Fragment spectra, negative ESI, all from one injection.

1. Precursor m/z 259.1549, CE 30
59.0137 : 660 [C2H3O2-]; 83.9056 : 128; 87.0086 : 999 [C3H3O3-]; 99.0451 : 281 [C5H7O2-]; 113.0608 : 178 [C6H9O2-]; 143.0712 : 176 [C7H11O3-]; 149.1406 : 119; 149.9709 : 136; 206.9055 : 141; 259.1563 : 409 [C13H23O5- (precursor)]
Interpretation: The ion is C13H23O5-. Retention time: 222 s.

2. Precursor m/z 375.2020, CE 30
59.0138 : 999 [C2H3O2-]; 87.0090 : 176 [C3H3O3-]; 193.2054 : 62; 334.8049 : 76
Interpretation: The ion is C18H31O8-. Retention time: 223 s.

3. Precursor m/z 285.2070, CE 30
59.0138 : 371 [C2H3O2-]; 126.0436 : 129; 216.9413 : 137; 267.1974 : 243 [C16H27O3-]; 285.2080 : 999 [C16H29O4- (precursor)]
Interpretation: The ion is C16H29O4-. Retention time: 223 s.

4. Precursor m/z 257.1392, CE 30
57.0345 : 386 [C3H5O-]; 59.0137 : 360 [C2H3O2-]; 87.0087 : 725 [C3H3O3-]; 87.0448 : 314 [C4H7O2-]; 99.0444 : 271 [C5H7O2-]; 153.0923 : 560 [C9H13O2-]; 257.1404 : 999 [C13H21O5- (precursor)]
Interpretation: The ion is C13H21O5-. Retention time: 224 s.

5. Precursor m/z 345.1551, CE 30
57.0144 : 169; 57.0346 : 290 [C3H5O-]; 59.0139 : 999 [C2H3O2-]; 69.9818 : 149; 87.0088 : 254 [C3H3O3-]; 159.8012 : 153; 178.9895 : 174; 345.1541 : 324 [C16H25O8- (precursor)]
Interpretation: The ion is C16H25O8-. Retention time: 224 s.

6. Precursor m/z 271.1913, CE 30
59.0138 : 333 [C2H3O2-]; 73.0294 : 317 [C3H5O2-]; 87.0091 : 539 [C3H3O3-]; 121.9239 : 270; 183.1025 : 285 [C10H15O3-]; 227.1295 : 275 [C12H19O4-]; 271.1923 : 999 [C15H27O4- (precursor)]
Interpretation: The ion is C15H27O4-. Retention time: 224 s.

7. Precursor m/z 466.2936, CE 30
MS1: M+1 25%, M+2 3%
140.0118 : 16; 196.0380 : 105 [C5H11NO5P-]; 214.0485 : 18; 269.2486 : 999 [C17H33O2-]; 270.2521 : 28; 466.2940 : 163 [C22H45NO7P- (precursor)]
Interpretation: Fragments are those of a lysophosphatidylethanolamine. Mass fits LPE 17:0, C22H46NO7P, as [M-H]-. Branching and the place of the chain on the backbone are not determined. Retention time: 225 s.

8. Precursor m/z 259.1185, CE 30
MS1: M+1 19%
53.0285 : 158; 57.0346 : 183 [C3H5O-]; 59.0139 : 589 [C2H3O2-]; 59.0729 : 140; 87.0087 : 994 [C3H3O3-]; 99.0452 : 317 [C5H7O2-]; 162.0633 : 137; 259.1189 : 999 [C12H19O6- (precursor)]
Interpretation: The ion is C12H19O6-. Retention time: 225 s.

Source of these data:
Organism: Caenorhabditis elegans
Instrument: Thermo Orbitrap ID-X Tribrid
This injection: genotype: wild type; material: whole worms (day 1 adults); method: negative mode lipidomics, C18; time: day 1 adult; medium: NGM plates with OP50, 51 mM NaCl; sample source: C.Elegans tissue
Project: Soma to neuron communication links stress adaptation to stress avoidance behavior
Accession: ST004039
